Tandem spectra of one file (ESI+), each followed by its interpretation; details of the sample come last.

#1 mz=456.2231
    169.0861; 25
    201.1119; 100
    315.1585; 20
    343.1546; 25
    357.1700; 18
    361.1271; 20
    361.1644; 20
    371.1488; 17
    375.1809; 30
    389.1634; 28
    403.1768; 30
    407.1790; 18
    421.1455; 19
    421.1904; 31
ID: Likely formula C22H30O9 ([M+NH4]+, ion C22H34NO9+). (p = 0.99). Eluted at 387 s.
Peak formulas, by exact mass: 403.1768: C22H27O7+ (2 H2O + NH3 lost); 375.1809: C21H27O6+ (CH7NO3 lost); 371.1488: C21H23O6+ (CH11NO3 lost); 361.1644: C20H25O6+ (C2H9NO3 lost); 361.1271: C19H21O7+ (C3H13NO2 lost); 357.1700: C21H25O5+ (CH9NO4 lost); 343.1546: C20H23O5+ (C2H11NO4 lost); 315.1585: C19H23O4+ (C3H11NO5 lost); 201.1119: C10H17O4+; 169.0861: C9H13O3+

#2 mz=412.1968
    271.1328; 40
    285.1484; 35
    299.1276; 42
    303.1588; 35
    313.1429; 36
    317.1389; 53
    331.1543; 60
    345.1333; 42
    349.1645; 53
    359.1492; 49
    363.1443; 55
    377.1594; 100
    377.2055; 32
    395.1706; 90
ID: Likely formula C20H26O8 ([M+NH4]+, ion C20H30NO8+). (p = 0.96). Eluted at 391 s.
Peak formulas, by exact mass: 395.1706: C20H27O8+ (NH3 lost); 377.1594: C20H25O7+ (H2O + NH3 lost); 363.1443: C19H23O7+ (CH7NO lost); 359.1492: C20H23O6+ (2 H2O + NH3 lost); 349.1645: C19H25O6+ (CH5NO2 lost); 345.1333: C19H21O6+ (CH9NO2 lost); 331.1543: C19H23O5+ (CH7NO3 lost); 317.1389: C18H21O5+ (C2H9NO3 lost); 313.1429: C19H21O4+ (CH9NO4 lost); 303.1588: C18H23O4+ (C2H7NO4 lost); 299.1276: C18H19O4+ (C2H11NO4 lost); 285.1484: C18H21O3+ (C2H9NO5 lost); 271.1328: C17H19O3+ (C3H11NO5 lost)

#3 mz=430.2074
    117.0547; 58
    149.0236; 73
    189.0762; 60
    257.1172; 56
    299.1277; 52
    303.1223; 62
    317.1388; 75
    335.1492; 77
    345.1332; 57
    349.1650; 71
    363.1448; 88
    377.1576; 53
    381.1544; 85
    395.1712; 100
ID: Likely formula C20H28O9 ([M+NH4]+, ion C20H32NO9+). (p = 0.97). Eluted at 391 s.
Peak formulas, by exact mass: 395.1712: C20H27O8+ (H2O + NH3 lost); 381.1544: C19H25O8+ (CH7NO lost); 363.1448: C19H23O7+ (CH9NO2 lost); 349.1650: C19H25O6+ (CH7NO3 lost); 345.1332: C19H21O6+ (CH11NO3 lost); 335.1492: C18H23O6+ (C2H9NO3 lost); 317.1388: C18H21O5+ (C2H11NO4 lost); 303.1223: C17H19O5+ (C3H13NO4 lost); 299.1277: C18H19O4+ (C2H13NO5 lost); 189.0762: C8H13O5+; 149.0236: C8H5O3+; 117.0547: C5H9O3+

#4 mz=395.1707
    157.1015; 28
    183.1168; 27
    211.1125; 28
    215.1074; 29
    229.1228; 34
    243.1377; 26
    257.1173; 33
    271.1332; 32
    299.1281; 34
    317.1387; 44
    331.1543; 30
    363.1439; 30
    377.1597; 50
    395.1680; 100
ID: Not annotated. Eluted at 393 s.

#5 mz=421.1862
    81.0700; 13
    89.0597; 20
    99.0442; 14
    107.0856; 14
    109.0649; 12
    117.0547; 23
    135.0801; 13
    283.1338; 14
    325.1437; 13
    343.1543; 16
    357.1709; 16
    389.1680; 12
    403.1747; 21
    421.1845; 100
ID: Composition C22H29O8+; not identified further. (p = 0.99). Eluted at 393 s.
Peak formulas, by exact mass: 421.1845: precursor; 403.1747: C22H27O7+ (H2O lost); 357.1709: C21H25O5+ (CH2O2 + H2O lost); 343.1543: C20H23O5+ (C2H6O3 lost); 325.1437: C20H21O4+ (C2H8O4 lost); 283.1338: C18H19O3+ (C4H10O5 lost); 135.0801: C9H11O+; 117.0547: C5H9O3+; 109.0649: C7H9O+; 107.0856: C8H11+; 99.0442: C5H7O2+; 89.0597: C4H9O2+; 81.0700: C6H9+

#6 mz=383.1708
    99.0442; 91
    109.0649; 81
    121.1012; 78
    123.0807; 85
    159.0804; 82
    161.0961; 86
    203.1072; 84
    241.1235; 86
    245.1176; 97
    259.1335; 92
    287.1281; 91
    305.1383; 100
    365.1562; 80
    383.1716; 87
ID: Composition C19H27O8+; not identified further. (p = 1.00). Eluted at 395 s.
Peak formulas, by exact mass: 383.1716: precursor; 305.1383: C17H21O5+ (C2H6O3 lost); 287.1281: C17H19O4+ (C2H8O4 lost); 259.1335: C16H19O3+ (C3H8O5 lost); 245.1176: C15H17O3+ (C4H10O5 lost); 241.1235: C16H17O2+ (C3H10O6 lost); 203.1072: C13H15O2+ (C6H12O6 lost); 161.0961: C11H13O+; 159.0804: C11H11O+; 123.0807: C8H11O+; 121.1012: C9H13+; 109.0649: C7H9O+; 99.0442: C5H7O2+

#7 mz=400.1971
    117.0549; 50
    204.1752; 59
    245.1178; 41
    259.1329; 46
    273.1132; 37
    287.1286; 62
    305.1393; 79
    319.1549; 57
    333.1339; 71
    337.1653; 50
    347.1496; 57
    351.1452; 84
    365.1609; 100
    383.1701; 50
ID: Composition C19H30NO8+; not identified further. (p = 1.00). Eluted at 397 s.
Peak formulas, by exact mass: 383.1701: C19H27O8+ (NH3 lost); 365.1609: C19H25O7+ (H2O + NH3 lost); 351.1452: C18H23O7+ (CH7NO lost); 347.1496: C19H23O6+ (2 H2O + NH3 lost); 337.1653: C18H25O6+ (CH5NO2 lost); 333.1339: C18H21O6+ (CH9NO2 lost); 319.1549: C18H23O5+ (CH7NO3 lost); 305.1393: C17H21O5+ (C2H9NO3 lost); 287.1286: C17H19O4+ (C2H11NO4 lost); 273.1132: C16H17O4+ (C3H13NO4 lost); 259.1329: C16H19O3+ (C3H11NO5 lost); 204.1752: C14H22N+ (C5H8O8 lost); 117.0549: C5H9O3+

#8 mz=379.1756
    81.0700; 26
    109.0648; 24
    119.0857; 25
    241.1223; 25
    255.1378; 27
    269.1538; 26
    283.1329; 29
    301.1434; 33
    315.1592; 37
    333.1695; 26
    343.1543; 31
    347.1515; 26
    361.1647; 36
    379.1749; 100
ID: Composition C20H27O7+; not identified further. (p = 1.00). Eluted at 398 s.
Peak formulas, by exact mass: 379.1749: precursor; 361.1647: C20H25O6+ (H2O lost); 343.1543: C20H23O5+ (2 H2O lost); 333.1695: C19H25O5+ (CH2O2 lost); 315.1592: C19H23O4+ (CH2O2 + H2O lost); 301.1434: C18H21O4+ (C2H6O3 lost); 283.1329: C18H19O3+ (C2H8O4 lost); 269.1538: C18H21O2+ (C2H6O5 lost); 255.1378: C17H19O2+ (C3H8O5 lost); 241.1223: C16H17O2+ (C4H10O5 lost); 119.0857: C9H11+; 109.0648: C7H9O+; 81.0700: C6H9+

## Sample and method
Organism listed for the study: Coral reef
Material: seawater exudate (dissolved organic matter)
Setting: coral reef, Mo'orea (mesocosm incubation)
Data set: IIN - Coral Reef Metabolites Moorea
Accession: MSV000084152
